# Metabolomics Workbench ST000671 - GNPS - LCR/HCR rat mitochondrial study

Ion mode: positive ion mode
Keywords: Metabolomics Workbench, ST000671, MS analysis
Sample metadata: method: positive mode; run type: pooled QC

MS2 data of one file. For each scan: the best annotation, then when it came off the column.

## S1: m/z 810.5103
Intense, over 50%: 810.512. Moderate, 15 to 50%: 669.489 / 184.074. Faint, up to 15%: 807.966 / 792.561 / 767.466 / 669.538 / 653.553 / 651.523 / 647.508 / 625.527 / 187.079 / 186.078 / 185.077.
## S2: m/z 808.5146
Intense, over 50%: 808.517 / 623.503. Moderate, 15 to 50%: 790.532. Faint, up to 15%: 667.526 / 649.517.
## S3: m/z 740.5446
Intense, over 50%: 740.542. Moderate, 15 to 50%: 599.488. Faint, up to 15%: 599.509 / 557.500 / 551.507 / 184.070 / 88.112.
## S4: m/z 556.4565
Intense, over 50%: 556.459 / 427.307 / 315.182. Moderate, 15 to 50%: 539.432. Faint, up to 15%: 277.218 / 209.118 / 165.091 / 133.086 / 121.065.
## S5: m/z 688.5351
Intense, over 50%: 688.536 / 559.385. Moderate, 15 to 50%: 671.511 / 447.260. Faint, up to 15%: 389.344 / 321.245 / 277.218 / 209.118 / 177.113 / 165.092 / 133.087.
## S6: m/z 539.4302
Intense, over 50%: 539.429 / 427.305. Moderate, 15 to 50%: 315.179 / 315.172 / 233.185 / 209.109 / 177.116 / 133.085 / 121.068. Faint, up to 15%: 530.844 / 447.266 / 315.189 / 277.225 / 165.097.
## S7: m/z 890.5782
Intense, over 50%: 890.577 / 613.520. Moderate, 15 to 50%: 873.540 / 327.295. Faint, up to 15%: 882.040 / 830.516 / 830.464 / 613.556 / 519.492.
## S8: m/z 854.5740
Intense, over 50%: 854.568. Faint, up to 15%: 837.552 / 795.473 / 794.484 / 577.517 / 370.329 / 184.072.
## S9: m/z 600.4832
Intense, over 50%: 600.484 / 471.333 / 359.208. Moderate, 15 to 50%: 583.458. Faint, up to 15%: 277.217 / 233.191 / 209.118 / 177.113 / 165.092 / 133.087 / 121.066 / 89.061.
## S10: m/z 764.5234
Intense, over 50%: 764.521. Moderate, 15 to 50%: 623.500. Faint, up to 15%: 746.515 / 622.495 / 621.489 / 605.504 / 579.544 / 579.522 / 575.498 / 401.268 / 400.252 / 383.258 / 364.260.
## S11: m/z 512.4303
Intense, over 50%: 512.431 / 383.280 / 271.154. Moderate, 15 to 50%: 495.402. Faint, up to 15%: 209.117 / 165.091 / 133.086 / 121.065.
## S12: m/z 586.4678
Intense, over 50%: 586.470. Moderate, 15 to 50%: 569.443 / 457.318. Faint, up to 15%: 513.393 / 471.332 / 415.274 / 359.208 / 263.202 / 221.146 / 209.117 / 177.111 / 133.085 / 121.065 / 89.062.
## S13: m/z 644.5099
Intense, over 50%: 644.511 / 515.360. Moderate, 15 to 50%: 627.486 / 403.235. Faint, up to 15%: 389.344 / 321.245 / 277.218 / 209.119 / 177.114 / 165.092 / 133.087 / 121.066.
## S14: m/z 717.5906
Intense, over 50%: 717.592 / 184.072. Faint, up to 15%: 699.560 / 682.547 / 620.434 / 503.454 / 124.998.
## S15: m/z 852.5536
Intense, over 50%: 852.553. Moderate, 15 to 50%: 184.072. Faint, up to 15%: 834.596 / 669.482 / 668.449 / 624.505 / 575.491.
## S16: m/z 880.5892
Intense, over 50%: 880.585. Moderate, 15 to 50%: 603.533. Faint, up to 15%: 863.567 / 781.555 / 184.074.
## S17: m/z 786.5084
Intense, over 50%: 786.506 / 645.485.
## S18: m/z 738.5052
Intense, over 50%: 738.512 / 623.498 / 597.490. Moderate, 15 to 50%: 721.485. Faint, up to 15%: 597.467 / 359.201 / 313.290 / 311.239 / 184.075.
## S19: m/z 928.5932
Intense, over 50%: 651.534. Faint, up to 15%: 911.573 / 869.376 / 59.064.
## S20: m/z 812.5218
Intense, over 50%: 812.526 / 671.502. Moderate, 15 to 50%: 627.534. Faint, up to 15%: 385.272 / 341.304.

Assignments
S1 (810.5103): Level 4: C47H73NO8P+. Retention 5.91 min.
Annotated peaks: 810.512: precursor | 767.466: C45H68O8P+ | 669.489: C45H65O4+ | 184.074: C5H15NO4P+
S2 (808.5146): Fragments are those of a phosphatidylserine. Mass fits PS 38:6, C44H74NO10P, as [M+H]+. Sum composition; the individual chains are not resolved. Retention 5.14 min.
Annotated peaks: 808.517: precursor | 649.517: C43H69O4+
S3 (740.5446): Precursor ion composition C38H79NO10P+; no structure assigned. Retention 5.74 min.
Annotated peaks: 740.542: precursor | 599.488: C35H67O7+ | 551.507: C35H67O4+ | 88.112: C5H14N+
S4 (556.4565): C32H62NO6+; most likely C32H58O6 as [M+NH4]+. No structure assigned. Likely class: Benzene and substituted derivatives. Retention 3.63 min.
Annotated peaks: 556.459: precursor | 539.432: C32H59O6+ | 427.307: C24H43O6+ | 315.182: C16H27O6+ | 277.218: C18H29O2+ | 209.118: C12H17O3+ | 165.091: C10H13O2+ | 121.065: C8H9O+
Ranked candidates for C32H58O6 [M+NH4]+: CCCCCCCCOCCOCCOCCOCCOCCOc1ccc(C(C)(C)CC(C)(C)C)cc1 (in silico), p=0.13 | CCCCC(CC)COCCOCCOCCOCCOCCOc1ccc(C(C)(C)CC(C)(C)C)cc1 (in silico), p=0.06 | none of these, p=0.81
S5 (688.5351): C38H74NO9+; most likely C38H70O9 as [M+NH4]+. No structure assigned. Retention 3.38 min.
Annotated peaks: 688.536: precursor | 671.511: C38H71O9+ | 559.385: C30H55O9+ | 447.260: C22H39O9+ | 277.218: C18H29O2+ | 209.118: C12H17O3+ | 165.092: C10H13O2+
Ranked candidates for C38H70O9 [M+NH4]+: CC(C)(C)CC(C)(C)c1ccc(OCCOCCOCCOCCOCCOCCOCCOCCO)c(C(C)(C)CC(C)(C)C)c1 (in silico), p=0.20 | none of these, p=0.80
S6 (539.4302): The ion is C32H59O6+. This ion alone may not settle the call. Retention 3.77 min.
Annotated peaks: 539.429: precursor | 427.305: C24H43O6+ | 315.179: C16H27O6+
S7 (890.5782): The ion is C46H85NO13P+. Retention 5.54 min.
Annotated peaks: 890.577: precursor | 830.516: C43H77NO12P+ | 613.556: C41H73O3+ | 613.520: C40H69O4+
S8 (854.5740): The ion is best explained as C43H85NO13P+. Retention 5.62 min.
Annotated peaks: 854.568: precursor | 837.552: C43H82O13P+ | 577.517: C37H69O4+ | 184.072: C5H15NO4P+
S9 (600.4832): C34H66NO7+; most likely C34H62O7 as [M+NH4]+. No structure assigned. Retention 3.64 min.
Annotated peaks: 600.484: precursor | 583.458: C34H63O7+ | 471.333: C26H47O7+ | 359.208: C18H31O7+ | 277.217: C18H29O2+ | 233.191: C16H25O+ | 209.118: C12H17O3+ | 165.092: C10H13O2+ | 121.066: C8H9O+
Ranked candidates for C34H62O7 [M+NH4]+: CCCCCCCCOCCOCCOCCOCCOCCOCCOc1ccc(C(C)(C)CC(C)(C)C)cc1 (in silico), p=0.10 | CC(C)(C)CC(C)(C)c1ccc(OCCOCCOCCOCCOCCOCCO)c(C(C)(C)CC(C)(C)C)c1 (in silico), p=0.09 | none of these, p=0.81
S10 (764.5234): PE 38:6, C43H74NO8P, [M+H]+; phosphatidylethanolamine by its class-specific fragments. Retention 5.65 min.
Annotated peaks: 764.521: precursor | 746.515: C43H73NO7P+ | 622.495: C37H69NO4P+ | 605.504: C38H70O3P+ | 364.260: C18H39NO4P+
S11 (512.4303): C30H58NO5+; most likely C30H54O5 as [M+NH4]+. No structure assigned. Likely class: Benzene and substituted derivatives. Retention 3.76 min.
Annotated peaks: 512.431: precursor | 495.402: C30H55O5+ | 383.280: C22H39O5+ | 271.154: C14H23O5+ | 209.117: C12H17O3+ | 165.091: C10H13O2+ | 121.065: C8H9O+
Ranked candidates for C30H54O5 [M+NH4]+: CCCCCCCCOCCOCCOCCOCCOc1ccc(C(C)(C)CC(C)(C)C)cc1 (in silico), p=0.13 | none of these, p=0.87
S12 (586.4678): C33H64NO7+; most likely C33H60O7 as [M+NH4]+. No structure assigned. Retention 3.21 min.
Annotated peaks: 586.470: precursor | 569.443: C33H61O7+ | 471.332: C26H47O7+ | 457.318: C25H45O7+ | 359.208: C18H31O7+ | 263.202: C17H27O2+ | 209.117: C12H17O3+ | 121.065: C8H9O+
S13 (644.5099): C36H70NO8+; most likely C36H66O8 as [M+NH4]+. No structure assigned. Retention 3.47 min.
Annotated peaks: 644.511: precursor | 627.486: C36H67O8+ | 515.360: C28H51O8+ | 403.235: C20H35O8+ | 121.066: C8H9O+
Ranked candidates for C36H66O8 [M+NH4]+: CC(C)(C)CC(C)(C)c1ccc(OCCOCCOCCOCCOCCOCCOCCO)c(C(C)(C)CC(C)(C)C)c1 (in silico), p=0.17 | CCCCCCCCOCCOCCOCCOCCOCCOCCOCCOc1ccc(C(C)(C)CC(C)(C)C)cc1 (in silico), p=0.05 | none of these, p=0.78
S14 (717.5906): SM 35:1;O2, C40H81N2O6P, [M+H]+; sphingomyelin by its class-specific fragments. Retention 5.47 min.
Annotated peaks: 717.592: precursor | 184.072: C5H15NO4P+ | 124.998: C4HN2O3+
S15 (852.5536): [M+H]+ of PC 42:11, C50H78NO8P (rule-based lipid annotation). Retention 5.32 min.
Annotated peaks: 852.553: precursor | 184.072: C5H15NO4P+
S16 (880.5892): Formula only (level 4): ion C45H87NO13P+; adduct uncertain. Retention 5.83 min.
Annotated peaks: 880.585: precursor | 863.567: C45H84O13P+ | 603.533: C39H71O4+ | 184.074: C5H15NO4P+
S17 (786.5084): [M+H]+ of PE 40:9, C45H72NO8P (rule-based lipid annotation). Retention 5.48 min.
S18 (738.5052): The ion is C41H73NO8P+. Likely class: Glycerophospholipids. Retention 5.65 min.
Annotated peaks: 738.512: precursor | 721.485: C41H70O8P+ | 597.490: C39H65O4+ | 597.467: C35H66O5P+ | 313.290: C23H37+ | 184.075: C12H10NO+
S19 (928.5932): Lipid: PI 40:6 (C49H83O13P, [M+NH4]+). Retention 5.75 min.
S20 (812.5218): Level 3: PE 42:10 | C47H74NO8P | [M+H]+. Retention 5.81 min.
Annotated peaks: 812.526: precursor | 627.534: C41H71O4+ | 341.304: C21H41O3+
